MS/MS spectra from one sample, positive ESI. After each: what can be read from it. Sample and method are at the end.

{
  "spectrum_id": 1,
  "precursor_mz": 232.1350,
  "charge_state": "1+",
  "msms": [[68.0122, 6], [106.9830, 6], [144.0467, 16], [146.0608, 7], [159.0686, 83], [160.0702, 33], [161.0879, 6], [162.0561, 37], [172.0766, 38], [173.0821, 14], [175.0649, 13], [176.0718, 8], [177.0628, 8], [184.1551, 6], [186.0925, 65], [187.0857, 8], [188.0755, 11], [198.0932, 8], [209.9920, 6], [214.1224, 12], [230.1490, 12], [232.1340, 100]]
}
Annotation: C14H18NO2+; most likely C14H17NO2 as [M+H]+. No structure assigned. Class: Quinolines and derivatives. (p = 0.96). Retention time: 3.4 min.
Chance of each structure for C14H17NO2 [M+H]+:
50% 1-hydroxy-2-pentylquinolin-4-one, CCCCCc1cc(=O)c2ccccc2n1O
50% other
Peaks:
68.0122 C3H2NO+
146.0608 C9H8NO+ loss of C5H10O
162.0561 C9H8NO2+ loss of C5H10
172.0766 C11H10NO+ loss of C3H8O
176.0718 C10H10NO2+ loss of C4H8
186.0925 C12H12NO+ loss of C2H6O
198.0932 C13H12NO+ loss of CH6O
214.1224 C14H16NO+ loss of H2O
232.1340 C14H18NO2+ precursor

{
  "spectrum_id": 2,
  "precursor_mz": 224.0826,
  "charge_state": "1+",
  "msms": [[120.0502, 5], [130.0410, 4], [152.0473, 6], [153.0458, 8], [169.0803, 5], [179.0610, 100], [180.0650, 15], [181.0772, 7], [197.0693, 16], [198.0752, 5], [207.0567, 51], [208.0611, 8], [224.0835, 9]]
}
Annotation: phenazine-1-carboxamide, NC(=O)c1cccc2nc3ccccc3nc12; C13H9N3O, [M+H]+. No standard was run. (p = 0.92). Retention time: 3.1 min.
Chance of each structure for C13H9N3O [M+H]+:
92% phenazine-1-carboxamide, NC(=O)c1cccc2nc3ccccc3nc12
8% other
Peaks:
130.0410 C7H4N3+ loss of C6H6O
179.0610 C12H7N2+ loss of CH3NO
181.0772 C12H9N2+ loss of HNCO
197.0693 C12H9N2O+ loss of HCN
207.0567 C13H7N2O+ loss of NH3
224.0835 C13H10N3O+ precursor

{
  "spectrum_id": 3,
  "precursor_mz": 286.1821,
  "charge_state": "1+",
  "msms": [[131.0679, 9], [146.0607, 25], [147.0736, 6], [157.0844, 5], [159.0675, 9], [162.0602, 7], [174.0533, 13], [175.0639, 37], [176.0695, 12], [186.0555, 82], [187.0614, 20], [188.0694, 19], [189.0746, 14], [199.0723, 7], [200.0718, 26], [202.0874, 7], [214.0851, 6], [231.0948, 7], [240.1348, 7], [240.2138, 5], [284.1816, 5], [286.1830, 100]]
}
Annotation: C18H24NO2+; most likely C18H23NO2 as [M+H]+. No structure assigned. Class: Quinolines and derivatives. (p = 0.93). Retention time: 6.3 min.
Chance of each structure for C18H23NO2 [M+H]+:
30% 1-hydroxy-2-(non-1-en-1-yl)quinolin-4-one, CCCCCCCC=Cc1cc(=O)c2ccccc2n1O
12% CCCCCCCC=Cc1[nH]c2ccccc2c(=O)c1O (in silico)
58% other
Peaks:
146.0607 C9H8NO+
174.0533 C10H8NO2+
186.0555 C11H8NO2+
188.0694 C11H10NO2+ loss of C7H14
200.0718 C12H10NO2+ loss of C6H14
202.0874 C12H12NO2+ loss of C6H12
214.0851 C13H12NO2+ loss of C5H12
286.1830 C18H24NO2+ precursor

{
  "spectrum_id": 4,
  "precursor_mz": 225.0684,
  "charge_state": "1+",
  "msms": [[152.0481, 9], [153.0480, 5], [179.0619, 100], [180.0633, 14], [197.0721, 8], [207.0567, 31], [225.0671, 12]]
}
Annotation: phenazine-1-carboxylic acid, O=C(O)c1cccc2nc3ccccc3nc12; C13H8N2O2, [M+H]+. No standard was run. (p = 0.96). Retention time: 3.5 min.
Chance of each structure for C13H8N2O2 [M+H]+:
96% phenazine-1-carboxylic acid, O=C(O)c1cccc2nc3ccccc3nc12
4% other
Peaks:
152.0481 C11H6N+ loss of C2H3NO2
179.0619 C12H7N2+ loss of CH2O2
197.0721 C12H9N2O+ loss of CO
207.0567 C13H7N2O+ loss of H2O
225.0671 C13H9N2O2+ precursor

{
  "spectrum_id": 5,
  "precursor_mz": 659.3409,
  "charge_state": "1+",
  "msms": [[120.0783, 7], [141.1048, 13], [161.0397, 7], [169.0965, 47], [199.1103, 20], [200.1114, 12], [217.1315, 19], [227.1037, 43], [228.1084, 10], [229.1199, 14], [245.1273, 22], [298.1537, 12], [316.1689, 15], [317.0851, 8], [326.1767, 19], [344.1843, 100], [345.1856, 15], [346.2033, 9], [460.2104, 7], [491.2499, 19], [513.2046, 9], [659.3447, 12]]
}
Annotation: C32H47N6O9+; most likely C32H46N6O9 as [M+H]+. No structure assigned. (p = 0.94). Retention time: 2.7 min.
Chance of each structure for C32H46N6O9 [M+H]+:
23% CC(N)C(=O)N1CCCC1C(=O)NC(Cc1ccccc1)C(=O)N1CCCC1C(=O)NC(CCC(=O)O)C(=O)NC(C(=O)O)C(C)C (in silico)
77% other
Peaks:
169.0965 C8H13N2O2+
245.1273 C14H17N2O2+
326.1767 C20H24NO3+
460.2104 C23H30N3O7+
513.2046 C24H29N6O7+
659.3447 C32H47N6O9+ precursor

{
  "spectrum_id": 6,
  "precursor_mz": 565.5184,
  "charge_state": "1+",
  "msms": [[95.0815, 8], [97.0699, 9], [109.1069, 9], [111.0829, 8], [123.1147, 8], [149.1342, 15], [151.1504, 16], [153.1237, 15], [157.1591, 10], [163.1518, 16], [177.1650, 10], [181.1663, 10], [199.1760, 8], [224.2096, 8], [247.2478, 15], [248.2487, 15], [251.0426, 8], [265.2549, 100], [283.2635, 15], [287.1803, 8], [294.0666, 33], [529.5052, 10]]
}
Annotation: The ion is C36H69O4+. Class: Fatty Acyls. (p = 0.97). Retention time: 6.6 min.
Peaks:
149.1342 C11H17+
157.1591 C10H21O+
177.1650 C13H21+
265.2549 C18H33O+
283.2635 C18H35O2+

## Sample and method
Species: Pseudomonas aeruginosa
Acquired on: microTOF LC
Extract: ethyl acetate/methanol
Genotype: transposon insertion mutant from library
Strain: PA14
Study: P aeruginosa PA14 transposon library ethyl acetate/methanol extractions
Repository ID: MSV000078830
